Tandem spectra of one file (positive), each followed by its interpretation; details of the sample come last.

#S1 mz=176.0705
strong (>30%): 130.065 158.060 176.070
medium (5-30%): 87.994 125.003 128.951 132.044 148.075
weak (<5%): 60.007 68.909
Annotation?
C10H10NO2+; most likely C10H9NO2 as [M+H]+. No structure assigned. Estimated probability 0.92. RT 94 s.
Fragment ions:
- 60.007 CH2NO2+ (loss of C9H8)
- 130.065 C9H8N+ (loss of CH2O2)
- 132.044 C8H6NO+ (loss of C2H4O)
- 148.075 C9H10NO+ (loss of CO)
- 158.060 C10H8NO+ (loss of H2O)
- 176.070 precursor

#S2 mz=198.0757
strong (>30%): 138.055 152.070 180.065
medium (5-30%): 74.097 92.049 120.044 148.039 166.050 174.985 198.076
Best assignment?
C9H12NO4+; most likely C9H11NO4 as [M+H]+. No structure assigned. Estimated probability 0.93. RT 110 s.
Fragment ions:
- 92.049 C6H6N+ (loss of C3H6O4)
- 120.044 C7H6NO+ (loss of C2H6O3)
- 138.055 C7H8NO2+ (loss of C2H4O2)
- 148.039 C8H6NO2+ (loss of CH6O2)
- 152.070 C8H10NO2+ (loss of CH2O2)
- 166.050 C8H8NO3+ (loss of CH4O)
- 180.065 C9H10NO3+ (loss of H2O)
- 198.076 precursor

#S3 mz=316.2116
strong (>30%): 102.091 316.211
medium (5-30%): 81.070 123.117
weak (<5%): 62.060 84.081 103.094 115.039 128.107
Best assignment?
C16H30NO5+; most likely C16H29NO5 as [M+H]+. No structure assigned. Class: Fatty Acyls. Estimated probability 0.91. RT 122 s.
Fragment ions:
- 62.060 C2H8NO+
- 81.070 C6H9+
- 84.081 C5H10N+
- 102.091 C5H12NO+
- 115.039 C5H7O3+
- 123.117 C9H15+ (loss of C7H15NO5)
- 316.211 precursor
Candidates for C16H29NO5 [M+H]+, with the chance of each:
- 0.11 COC(=O)CCC(=O)OCCN1C(C)(C)CC(O)CC1(C)C
- 0.03 CC1(C)CC(OC(=O)CCCC(=O)O)CC(C)(C)N1CCO (in silico)
- 0.03 COC(=O)CCC(=O)OC1CC(C)(C)N(CCO)C(C)(C)C1 (in silico)
- 0.83 other

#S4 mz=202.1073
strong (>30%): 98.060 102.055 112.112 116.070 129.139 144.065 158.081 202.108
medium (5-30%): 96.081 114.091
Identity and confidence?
C9H16NO4+; most likely C9H15NO4 as [M+H]+. No structure assigned. Class: Carboxylic acids and derivatives. Estimated probability 0.96. RT 127 s.
Fragment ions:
- 96.081 C6H10N+ (loss of C3H6O4)
- 98.060 C5H8NO+ (loss of C4H8O3)
- 102.055 C4H8NO2+ (loss of C5H8O2)
- 112.112 C7H14N+ (loss of C2H2O4)
- 114.091 C6H12NO+ (loss of C3H4O3)
- 116.070 C5H10NO2+ (loss of C4H6O2)
- 144.065 C6H10NO3+ (loss of C3H6O)
- 158.081 C7H12NO3+ (loss of C2H4O)
- 202.108 precursor
Candidates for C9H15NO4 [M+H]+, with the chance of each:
- 0.18 CC(=O)CC(C)NC(C(C)=O)C(=O)O (in silico)
- 0.82 other

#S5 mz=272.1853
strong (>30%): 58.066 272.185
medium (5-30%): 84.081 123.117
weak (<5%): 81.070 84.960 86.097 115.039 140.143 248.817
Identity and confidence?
C14H26NO4+; most likely C14H25NO4 as [M+H]+. No structure assigned. Class: Fatty Acyls. Estimated probability 0.97. RT 132 s.
Fragment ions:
- 58.066 C3H8N+
- 84.081 C5H10N+ (loss of C9H16O4)
- 115.039 C5H7O3+ (loss of C9H19NO)
- 123.117 C9H15+ (loss of C5H11NO4)
- 140.143 C9H18N+ (loss of C5H8O4)
- 272.185 precursor
Candidates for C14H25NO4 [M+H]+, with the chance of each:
- 0.25 COC(=O)CCC(=O)OC1CC(C)(C)NC(C)(C)C1
- 0.23 CC1(C)CC(OC(=O)CCCC(=O)O)CC(C)(C)N1
- 0.04 CC(CC(=O)OC1CC(C)(C)NC(C)(C)C1)C(=O)O
- 0.48 other

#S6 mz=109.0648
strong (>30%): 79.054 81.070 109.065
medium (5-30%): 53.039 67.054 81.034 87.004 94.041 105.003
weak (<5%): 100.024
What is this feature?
C7H9O+; most likely C7H8O as [M+H]+. No structure assigned. Estimated probability 0.82. RT 138 s.
Fragment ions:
- 53.039 C4H5+ (loss of C3H4O)
- 67.054 C5H7+ (loss of C2H2O)
- 79.054 C6H7+ (loss of CH2O)
- 81.034 C5H5O+ (loss of C2H4)
- 81.070 C6H9+ (loss of CO)
- 94.041 C6H6O+•
- 109.065 precursor

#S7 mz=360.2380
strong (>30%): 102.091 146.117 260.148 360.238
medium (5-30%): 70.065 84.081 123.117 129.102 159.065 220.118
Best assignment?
C18H34NO6+; most likely C18H33NO6 as [M+H]+. No structure assigned. Class: Fatty Acyls. Estimated probability 0.96. RT 146 s.
Fragment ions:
- 70.065 C4H8N+
- 84.081 C5H10N+
- 102.091 C5H12NO+
- 123.117 C9H15+
- 146.117 C7H16NO2+
- 159.065 C7H11O4+
- 220.118 C9H18NO5+ (loss of C9H16O)
- 260.148 C12H22NO5+ (loss of C6H12O)
- 360.238 precursor
Candidates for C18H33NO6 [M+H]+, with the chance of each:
- 0.13 COC(=O)CCC(=O)OCCOCCN1C(C)(C)CC(O)CC1(C)C (in silico)
- 0.07 COC(=O)CCC(=O)OC1CC(C)(C)N(OCC(C)(C)O)C(C)(C)C1
- 0.80 other

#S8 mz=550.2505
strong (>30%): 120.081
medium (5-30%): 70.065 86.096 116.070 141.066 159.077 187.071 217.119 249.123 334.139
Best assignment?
C25H36N5O9+; most likely C25H35N5O9 as [M+H]+. No structure assigned. Estimated probability 0.99. RT 149 s.
Fragment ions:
- 70.065 C4H8N+
- 86.096 C5H12N+
- 116.070 C5H10NO2+
- 120.081 C8H10N+
- 141.066 C6H9N2O2+
- 159.077 C6H11N2O3+
- 187.071 C7H11N2O4+
- 217.119 C9H17N2O4+
- 249.123 C13H17N2O3+
- 334.139 C16H20N3O5+

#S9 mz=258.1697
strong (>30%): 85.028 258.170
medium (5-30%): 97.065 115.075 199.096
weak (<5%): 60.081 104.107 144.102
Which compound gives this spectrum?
Level 3: CAR 6:1 | C13H23NO4 | [M+H]+. RT 153 s.
Fragment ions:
- 85.028 C4H5O2+ (loss of C9H19NO2)
- 97.065 C6H9O+ (loss of C7H15NO3)
- 115.075 C6H11O2+ (loss of C7H13NO2)
- 199.096 C10H15O4+ (loss of C3H9N)
- 258.170 precursor

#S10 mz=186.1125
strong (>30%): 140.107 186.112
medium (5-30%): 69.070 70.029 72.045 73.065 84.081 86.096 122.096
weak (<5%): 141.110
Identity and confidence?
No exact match. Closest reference: 2-methyl-2-(piperidin-1-yl)propanoic acid, CC(C)(C(=O)O)N1CCCCC1 ([M+H]+ 172.1332), shifted by +13.9793 (+O -H2). Formula C9H15NO3, [M+H]+. The scaffold is a hypothesis. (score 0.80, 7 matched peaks). RT 153 s.
Fragment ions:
- 69.070 C5H9+ (loss of C4H7NO3)
- 70.029 C3H4NO+ (loss of C6H12O2)
- 72.045 C3H6NO+ (loss of C6H10O2)
- 84.081 C5H10N+ (loss of C4H6O3)
- 86.096 C5H12N+ (loss of C4H4O3)
- 140.107 C8H14NO+ (loss of CH2O2)
- 186.112 precursor

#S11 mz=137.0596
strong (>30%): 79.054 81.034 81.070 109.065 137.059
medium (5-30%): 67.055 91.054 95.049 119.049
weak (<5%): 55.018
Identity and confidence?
The ion is C8H9O2+. Estimated probability 1.00. RT 155 s.
Fragment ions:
- 55.018 C3H3O+ (loss of C5H6O)
- 67.055 C5H7+ (loss of C3H2O2)
- 79.054 C6H7+ (loss of C2H2O2)
- 81.034 C5H5O+ (loss of C3H4O)
- 81.070 C6H9+ (loss of C2O2)
- 91.054 C7H7+ (loss of CH2O2)
- 95.049 C6H7O+ (loss of C2H2O)
- 109.065 C7H9O+ (loss of CO)
- 119.049 C8H7O+ (loss of H2O)
- 137.059 precursor

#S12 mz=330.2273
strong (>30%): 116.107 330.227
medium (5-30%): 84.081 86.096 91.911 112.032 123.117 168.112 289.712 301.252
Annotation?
C17H32NO5+; most likely C17H31NO5 as [M+H]+. No structure assigned. Class: Fatty Acyls. Estimated probability 0.92. RT 156 s.
Fragment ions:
- 84.081 C5H10N+
- 86.096 C5H12N+
- 116.107 C6H14NO+
- 123.117 C9H15+
- 330.227 precursor
Candidates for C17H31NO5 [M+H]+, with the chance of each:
- 0.09 COCCN1C(C)(C)CC(OC(=O)CCCC(=O)O)CC1(C)C (in silico)
- 0.06 COCCN1C(C)(C)CC(OC(=O)CCC(=O)OC)CC1(C)C (in silico)
- 0.85 other

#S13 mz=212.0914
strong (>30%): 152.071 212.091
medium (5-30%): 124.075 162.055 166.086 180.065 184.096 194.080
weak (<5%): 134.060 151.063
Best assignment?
C10H14NO4+; most likely C10H13NO4 as [M+H]+. No structure assigned. Estimated probability 0.98. RT 165 s.
Fragment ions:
- 124.075 C7H10NO+ (loss of C3H4O3)
- 134.060 C8H8NO+ (loss of C2H6O3)
- 151.063 C8H9NO2+•
- 152.071 C8H10NO2+ (loss of C2H4O2)
- 162.055 C9H8NO2+ (loss of CH6O2)
- 166.086 C9H12NO2+ (loss of CH2O2)
- 180.065 C9H10NO3+ (loss of CH4O)
- 184.096 C9H14NO3+ (loss of CO)
- 194.080 C10H12NO3+ (loss of H2O)
- 212.091 precursor

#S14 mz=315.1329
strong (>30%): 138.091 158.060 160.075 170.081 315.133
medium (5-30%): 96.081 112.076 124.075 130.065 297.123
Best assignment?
C17H19N2O4+; most likely C17H18N2O4 as [M+H]+. No structure assigned. Estimated probability 0.87. RT 169 s.
Fragment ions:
- 96.081 C6H10N+
- 112.076 C6H10NO+
- 124.075 C7H10NO+ (loss of C10H9NO3)
- 130.065 C9H8N+ (loss of C8H11NO4)
- 138.091 C8H12NO+ (loss of C9H7NO3)
- 158.060 C10H8NO+ (loss of C7H11NO3)
- 160.075 C10H10NO+ (loss of C7H9NO3)
- 170.081 C8H12NO3+ (loss of C9H7NO)
- 297.123 C17H17N2O3+ (loss of H2O)
- 315.133 precursor

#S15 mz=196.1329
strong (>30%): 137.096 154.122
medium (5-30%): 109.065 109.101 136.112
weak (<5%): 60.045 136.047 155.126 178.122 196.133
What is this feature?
The ion is C11H18NO2+. Estimated probability 1.00. RT 170 s.
Fragment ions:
- 60.045 C2H6NO+ (loss of C9H12O)
- 109.065 C7H9O+ (loss of C4H9NO)
- 109.101 C8H13+ (loss of C3H5NO2)
- 136.112 C9H14N+ (loss of C2H4O2)
- 137.096 C9H13O+ (loss of C2H5NO)
- 154.122 C9H16NO+ (loss of C2H2O)
- 178.122 C11H16NO+ (loss of H2O)
- 196.133 precursor

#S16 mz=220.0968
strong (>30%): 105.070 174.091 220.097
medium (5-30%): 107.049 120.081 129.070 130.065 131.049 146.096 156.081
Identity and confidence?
The ion is C12H14NO3+. Class: Carboxylic acids and derivatives. Estimated probability 0.99. RT 171 s.
Fragment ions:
- 105.070 C8H9+ (loss of C4H5NO3)
- 107.049 C7H7O+ (loss of C5H7NO2)
- 120.081 C8H10N+ (loss of C4H4O3)
- 129.070 C10H9+ (loss of C2H5NO3)
- 130.065 C9H8N+ (loss of C3H6O3)
- 131.049 C9H7O+ (loss of C3H7NO2)
- 146.096 C10H12N+ (loss of C2H2O3)
- 156.081 C11H10N+ (loss of CH2O2 + H2O)
- 174.091 C11H12NO+ (loss of CH2O2)
- 220.097 precursor

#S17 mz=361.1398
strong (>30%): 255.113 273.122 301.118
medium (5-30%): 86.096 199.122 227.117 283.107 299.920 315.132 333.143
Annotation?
C18H21N2O6+; most likely C18H20N2O6 as [M+H]+. No structure assigned. Estimated probability 0.93. RT 171 s.
Fragment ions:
- 86.096 C5H12N+
- 199.122 C13H15N2+ (loss of C5H6O6)
- 227.117 C14H15N2O+ (loss of C4H6O5)
- 255.113 C15H15N2O2+ (loss of C3H6O4)
- 273.122 C15H17N2O3+ (loss of C3H4O3)
- 283.107 C16H15N2O3+ (loss of C2H6O3)
- 301.118 C16H17N2O4+ (loss of C2H4O2)
- 333.143 C17H21N2O5+ (loss of CO)
Candidates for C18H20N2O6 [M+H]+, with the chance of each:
- 0.09 CC1=C(CCC(=O)O)C(=Cc2[nH]c(C=O)c(C)c2CCC(=O)O)NC1=O (in silico)
- 0.03 Cc1c(-c2[nH]c(C=O)c(CCC(=O)O)c2C)[nH]c(C=O)c1CCC(=O)O (in silico)
- 0.03 Cc1c(C=O)[nH]c(-c2[nH]c(C=O)c(C)c2CCC(=O)O)c1CCC(=O)O (in silico)
- 0.85 other

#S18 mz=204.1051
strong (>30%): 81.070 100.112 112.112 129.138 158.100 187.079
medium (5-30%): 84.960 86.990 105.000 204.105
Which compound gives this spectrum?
C9H18NO2S+; most likely C9H17NO2S as [M+H]+. No structure assigned. Class: Carboxylic acids and derivatives. Estimated probability 0.99. RT 172 s.
Fragment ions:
- 81.070 C6H9+ (loss of C3H9NO2S)
- 86.990 C3H3OS+ (loss of C6H15NO)
- 100.112 C6H14N+ (loss of C3H4O2S)
- 105.000 C3H5O2S+ (loss of C6H13N)
- 112.112 C7H14N+ (loss of C2H4O2S)
- 158.100 C8H16NS+ (loss of CH2O2)
- 187.079 C9H15O2S+ (loss of NH3)
- 204.105 precursor
Candidates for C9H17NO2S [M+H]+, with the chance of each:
- 0.38 2-pentyl-1,3-thiazolidine-4-carboxylic acid, CCCCCC1NC(C(=O)O)CS1
- 0.18 2-pentan-2-yl-1,3-thiazolidine-4-carboxylic acid, CCCC(C)C1NC(C(=O)O)CS1
- 0.44 other

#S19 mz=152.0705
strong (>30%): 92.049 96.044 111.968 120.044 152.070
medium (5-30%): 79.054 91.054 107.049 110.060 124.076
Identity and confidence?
The ion is C8H10NO2+. Estimated probability 1.00. RT 175 s.
Fragment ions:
- 79.054 C6H7+ (loss of C2H3NO2)
- 91.054 C7H7+ (loss of CH3NO2)
- 92.049 C6H6N+ (loss of C2H4O2)
- 96.044 C5H6NO+ (loss of C3H4O)
- 107.049 C7H7O+ (loss of CH3NO)
- 110.060 C6H8NO+ (loss of C2H2O)
- 120.044 C7H6NO+ (loss of CH4O)
- 124.076 C7H10NO+ (loss of CO)
- 152.070 precursor
Candidates, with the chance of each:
- 0.18 1,2,3,6-Tetrahydrophthalimide, O=C1NC(=O)C2CC=CCC12 as [M+H]+
- 0.04 4-[amino(hydroxy)methyl]-2-methoxyphenol, COc1cc(C(N)O)ccc1O as [M+H-H2O]+
- 0.78 other

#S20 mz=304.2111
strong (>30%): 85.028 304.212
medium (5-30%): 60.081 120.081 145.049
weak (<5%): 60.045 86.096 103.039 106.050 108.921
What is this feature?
Lipid: CAR 8:0;O (C15H29NO5, [M+H]+). RT 175 s.
Fragment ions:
- 60.045 C2H6NO+
- 60.081 C3H10N+
- 85.028 C4H5O2+
- 103.039 C4H7O3+
- 120.081 C8H10N+ (loss of C7H20O5)
- 145.049 C6H9O4+ (loss of C9H21NO)
- 304.212 precursor

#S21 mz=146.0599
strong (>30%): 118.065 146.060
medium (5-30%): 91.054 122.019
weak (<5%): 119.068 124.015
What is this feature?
The ion is C9H8NO+. Class: Indoles and derivatives. Estimated probability 1.00. RT 177 s.
Fragment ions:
- 91.054 C7H7+ (loss of C2HNO)
- 118.065 C8H8N+ (loss of CO)
- 146.060 precursor

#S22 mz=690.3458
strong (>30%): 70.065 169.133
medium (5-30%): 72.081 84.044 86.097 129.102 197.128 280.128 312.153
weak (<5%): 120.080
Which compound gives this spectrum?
C32H48N7O10+; most likely C32H47N7O10 as [M+H]+. No structure assigned. Class: Carboxylic acids and derivatives. Estimated probability 0.94. RT 181 s.
Fragment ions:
- 70.065 C4H8N+
- 72.081 C4H10N+
- 84.044 C4H6NO+
- 86.097 C5H12N+
- 120.080 C8H10N+
- 129.102 C6H13N2O+
- 169.133 C9H17N2O+
- 197.128 C10H17N2O2+
- 280.128 C13H18N3O4+
Candidates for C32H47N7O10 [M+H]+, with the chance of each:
- 0.21 CC(C)C(N)C(=O)NC(CC(=O)O)C(=O)N1CCCC1C(=O)NC(C(=O)NC(CC(N)=O)C(=O)NC(Cc1ccccc1)C(=O)O)C(C)C (in silico)
- 0.79 other

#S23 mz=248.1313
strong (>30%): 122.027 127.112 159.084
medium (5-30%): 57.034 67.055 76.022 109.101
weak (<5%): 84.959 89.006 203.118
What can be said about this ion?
C11H22NO3S+; most likely C11H21NO3S as [M+H]+. No structure assigned. Class: Carboxylic acids and derivatives. Estimated probability 0.99. RT 183 s.
Fragment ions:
- 57.034 C3H5O+ (loss of C8H17NO2S)
- 67.055 C5H7+ (loss of C6H15NO3S)
- 76.022 C2H6NS+ (loss of C9H16O3)
- 109.101 C8H13+ (loss of C3H9NO3S)
- 122.027 C3H8NO2S+ (loss of C8H14O)
- 127.112 C8H15O+ (loss of C3H7NO2S)
- 159.084 C8H15OS+ (loss of C3H7NO2)
Candidates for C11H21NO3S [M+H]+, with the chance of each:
- 0.10 CCCCCC(=O)CCSCC(N)C(=O)O (in silico)
- 0.90 other

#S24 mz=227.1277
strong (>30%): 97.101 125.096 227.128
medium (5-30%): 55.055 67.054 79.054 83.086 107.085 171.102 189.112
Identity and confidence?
The ion is C12H19O4+. Estimated probability 1.00. RT 187 s.
Fragment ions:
- 55.055 C4H7+ (loss of C8H12O4)
- 67.054 C5H7+ (loss of C7H12O4)
- 79.054 C6H7+ (loss of C6H12O4)
- 83.086 C6H11+ (loss of C6H8O4)
- 97.101 C7H13+ (loss of C5H6O4)
- 107.085 C8H11+ (loss of C4H8O4)
- 125.096 C8H13O+ (loss of C4H6O3)
- 171.102 C9H15O3+ (loss of C3H4O)
- 189.112 C9H17O4+ (loss of C3H2)
- 227.128 precursor

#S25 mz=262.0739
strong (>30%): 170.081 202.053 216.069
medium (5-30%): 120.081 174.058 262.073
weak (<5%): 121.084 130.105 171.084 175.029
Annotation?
Tentative composition C10H16NO5S+. Estimated probability 0.75. RT 189 s.
Fragment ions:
- 120.081 C8H10N+ (loss of C2H6O5S)
- 170.081 C8H12NO3+ (loss of C2H4O2S)
- 174.058 C7H12NO2S+ (loss of C3H4O3)
- 202.053 C8H12NO3S+ (loss of C2H4O2)
- 216.069 C9H14NO3S+ (loss of CH2O2)
- 262.073 precursor

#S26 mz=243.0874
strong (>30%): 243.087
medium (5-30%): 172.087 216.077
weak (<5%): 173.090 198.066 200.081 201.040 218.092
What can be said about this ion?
C12H10N4O2, seen as [M+H]+; assigned to lumichrome, Cc1cc2nc3[nH]c(=O)[nH]c(=O)c3nc2cc1C. Class: Pteridines and derivatives. Estimated probability 0.95. RT 193 s.
Fragment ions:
- 172.087 C10H10N3+ (loss of C2HNO2)
- 198.066 C11H8N3O+ (loss of CH3NO)
- 216.077 C11H10N3O2+ (loss of HCN)
- 243.087 precursor
Candidates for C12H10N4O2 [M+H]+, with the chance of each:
- 0.95 lumichrome, Cc1cc2nc3[nH]c(=O)[nH]c(=O)c3nc2cc1C
- 0.05 other

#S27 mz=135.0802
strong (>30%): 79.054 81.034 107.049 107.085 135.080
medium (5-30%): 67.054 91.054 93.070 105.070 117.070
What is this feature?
The ion is C9H11O+. Estimated probability 1.00. RT 194 s.
Fragment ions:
- 67.054 C5H7+ (loss of C4H4O)
- 79.054 C6H7+ (loss of C3H4O)
- 81.034 C5H5O+ (loss of C4H6)
- 91.054 C7H7+ (loss of C2H4O)
- 93.070 C7H9+ (loss of C2H2O)
- 105.070 C8H9+ (loss of CH2O)
- 107.049 C7H7O+ (loss of C2H4)
- 107.085 C8H11+ (loss of CO)
- 117.070 C9H9+ (loss of H2O)
- 135.080 precursor
Candidates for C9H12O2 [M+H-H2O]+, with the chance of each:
- 0.05 3a-hydroxy-5,6,7,7a-tetrahydro-4H-inden-1-one, O=C1C=CC2(O)CCCCC12
- 0.03 7-hydroxy-3a,4,5,6,7,7a-hexahydroinden-1-one, O=C1C=CC2CCCC(O)C12
- 0.03 3-(cyclohexen-1-yl)prop-2-enoic acid, O=C(O)C=CC1=CCCCC1
- 0.89 other

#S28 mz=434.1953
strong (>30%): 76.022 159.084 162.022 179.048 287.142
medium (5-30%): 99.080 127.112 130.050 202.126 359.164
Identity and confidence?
C18H32N3O7S+; most likely C18H31N3O7S as [M+H]+. No structure assigned. Class: Carboxylic acids and derivatives. Estimated probability 0.99. RT 194 s.
Fragment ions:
- 76.022 C2H6NS+
- 99.080 C6H11O+
- 127.112 C8H15O+
- 130.050 C5H8NO3+
- 159.084 C8H15OS+
- 162.022 C5H8NO3S+
- 202.126 C10H20NOS+
- 287.142 C13H23N2O3S+ (loss of C5H9NO4)
- 359.164 C16H27N2O5S+ (loss of C2H5NO2)
Candidates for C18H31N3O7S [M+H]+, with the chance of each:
- 0.21 CCCCCC(=O)CCSCC(NC(=O)CCC(N)C(=O)O)C(=O)NCC(=O)O (in silico)
- 0.79 other

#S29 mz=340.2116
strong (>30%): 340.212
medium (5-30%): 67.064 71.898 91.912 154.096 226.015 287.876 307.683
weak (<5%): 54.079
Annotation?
No annotation. RT 200 s.

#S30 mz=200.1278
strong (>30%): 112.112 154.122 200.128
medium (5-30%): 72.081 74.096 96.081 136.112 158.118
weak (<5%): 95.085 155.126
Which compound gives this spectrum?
C10H18NO3+; most likely C10H17NO3 as [M+H]+. No structure assigned. Class: Carboxylic acids and derivatives. Estimated probability 0.97. RT 201 s.
Fragment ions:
- 72.081 C4H10N+ (loss of C6H8O3)
- 74.096 C4H12N+ (loss of C6H6O3)
- 96.081 C6H10N+ (loss of C4H8O3)
- 112.112 C7H14N+ (loss of C3H4O3)
- 136.112 C9H14N+ (loss of CH2O2 + H2O)
- 154.122 C9H16NO+ (loss of CH2O2)
- 158.118 C8H16NO2+ (loss of C2H2O)
- 200.128 precursor
Candidates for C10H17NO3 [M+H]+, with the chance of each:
- 0.15 CC(=O)CC(C)=NC(C(=O)O)C(C)C (in silico)
- 0.85 other

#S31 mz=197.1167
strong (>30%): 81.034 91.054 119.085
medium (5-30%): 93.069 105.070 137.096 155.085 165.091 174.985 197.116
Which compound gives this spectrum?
The ion is C11H17O3+. Estimated probability 0.99. RT 210 s.
Fragment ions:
- 81.034 C5H5O+ (loss of C6H12O2)
- 91.054 C7H7+ (loss of C4H10O3)
- 93.069 C7H9+ (loss of C4H8O3)
- 105.070 C8H9+ (loss of C3H8O3)
- 119.085 C9H11+ (loss of C2H6O3)
- 137.096 C9H13O+ (loss of C2H4O2)
- 165.091 C10H13O2+ (loss of CH4O)
- 197.116 precursor

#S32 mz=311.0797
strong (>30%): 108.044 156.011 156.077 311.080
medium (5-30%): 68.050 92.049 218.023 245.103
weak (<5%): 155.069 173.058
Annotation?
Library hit: Sulfadimethoxine; C12H14N4O4S; [M+H]+; S(=O)(=O)(Nc1cc(OC)nc(OC)n1)c1ccc(N)cc1. Alternative with the same formula: Sulfadoxine (COc1ncnc(NS(=O)(=O)c2ccc(N)cc2)c1OC). Class: Benzenoids > Benzene and substituted derivatives. RT 217 s.
Fragment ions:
- 92.049 C6H6N+
- 108.044 C6H6NO+
- 156.011 C6H6NO2S+ (loss of C6H9N3O2)
- 156.077 C6H10N3O2+ (loss of C6H5NO2S)
- 218.023 C6H8N3O4S+ (loss of C6H7N)
- 245.103 C12H13N4O2+ (loss of H2O2S)
- 311.080 precursor

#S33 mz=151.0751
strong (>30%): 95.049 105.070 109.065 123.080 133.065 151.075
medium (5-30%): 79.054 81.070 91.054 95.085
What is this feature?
The ion is C9H11O2+. Estimated probability 1.00. RT 220 s.
Fragment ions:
- 79.054 C6H7+ (loss of C3H4O2)
- 81.070 C6H9+ (loss of C3H2O2)
- 91.054 C7H7+ (loss of C2H4O2)
- 95.049 C6H7O+ (loss of C3H4O)
- 95.085 C7H11+ (loss of C2O2)
- 105.070 C8H9+ (loss of CH2O2)
- 109.065 C7H9O+ (loss of C2H2O)
- 123.080 C8H11O+ (loss of CO)
- 133.065 C9H9O+ (loss of H2O)
- 151.075 precursor

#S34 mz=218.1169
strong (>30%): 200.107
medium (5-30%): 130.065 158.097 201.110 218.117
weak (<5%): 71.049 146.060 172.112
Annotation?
C13H16NO2+; most likely C13H15NO2 as [M+H]+. No structure assigned. Estimated probability 0.98. RT 228 s.
Fragment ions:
- 130.065 C9H8N+ (loss of C4H8O2)
- 158.097 C11H12N+ (loss of C2H4O2)
- 200.107 C13H14NO+ (loss of H2O)
- 218.117 precursor
Candidates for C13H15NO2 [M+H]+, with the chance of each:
- 0.15 4-(1H-indol-3-yl)-3-methylbutanoic acid, CC(CC(=O)O)Cc1c[nH]c2ccccc12
- 0.11 1-hydroxy-1-(1H-indol-3-yl)-3-methylbutan-2-one, CC(C)C(=O)C(O)c1c[nH]c2ccccc12
- 0.74 other

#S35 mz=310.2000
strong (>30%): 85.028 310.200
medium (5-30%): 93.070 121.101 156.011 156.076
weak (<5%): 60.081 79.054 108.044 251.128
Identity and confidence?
Lipid: CAR 10:3 (C17H27NO4, [M+H]+). RT 233 s.
Fragment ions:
- 85.028 C4H5O2+
- 93.070 C7H9+
- 121.101 C9H13+ (loss of C8H15NO4)
- 310.200 precursor

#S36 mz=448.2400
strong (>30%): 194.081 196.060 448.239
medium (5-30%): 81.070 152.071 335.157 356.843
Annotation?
No annotation. RT 235 s.

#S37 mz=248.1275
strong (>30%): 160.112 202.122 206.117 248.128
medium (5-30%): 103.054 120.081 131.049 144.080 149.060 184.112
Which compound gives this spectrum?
C14H18NO3+; most likely C14H17NO3 as [M+H]+. No structure assigned. Class: Carboxylic acids and derivatives. Estimated probability 0.99. RT 240 s.
Fragment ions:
- 103.054 C8H7+ (loss of C6H11NO3)
- 120.081 C8H10N+ (loss of C6H8O3)
- 131.049 C9H7O+ (loss of C5H11NO2)
- 144.080 C10H10N+ (loss of C4H8O3)
- 149.060 C9H9O2+ (loss of C5H9NO)
- 160.112 C11H14N+ (loss of C3H4O3)
- 184.112 C13H14N+ (loss of CH2O2 + H2O)
- 202.122 C13H16NO+ (loss of CH2O2)
- 206.117 C12H16NO2+ (loss of C2H2O)
- 248.128 precursor
Candidates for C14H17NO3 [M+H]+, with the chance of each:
- 0.44 2-(4-oxopent-2-en-2-ylamino)-3-phenylpropanoic acid, CC(=O)C=C(C)NC(Cc1ccccc1)C(=O)O
- 0.56 other

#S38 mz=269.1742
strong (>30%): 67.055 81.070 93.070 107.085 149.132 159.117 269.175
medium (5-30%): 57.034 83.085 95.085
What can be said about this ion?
The ion is C15H25O4+. Estimated probability 1.00. RT 248 s.
Fragment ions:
- 57.034 C3H5O+
- 67.055 C5H7+
- 81.070 C6H9+ (loss of C9H16O4)
- 83.085 C6H11+ (loss of C9H14O4)
- 93.070 C7H9+ (loss of C8H16O4)
- 95.085 C7H11+ (loss of C8H14O4)
- 107.085 C8H11+ (loss of C7H14O4)
- 149.132 C11H17+ (loss of C4H8O4)
- 159.117 C12H15+ (loss of C3H10O4)
- 269.175 precursor

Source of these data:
Sample origin: Mus musculus
Instrument: Q Exactive
Preparation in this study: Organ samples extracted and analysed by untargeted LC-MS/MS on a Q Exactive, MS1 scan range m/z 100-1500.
Sex: female
Material: thymus
Dataset: ABX 3D Mouse Plates 22-28
MassIVE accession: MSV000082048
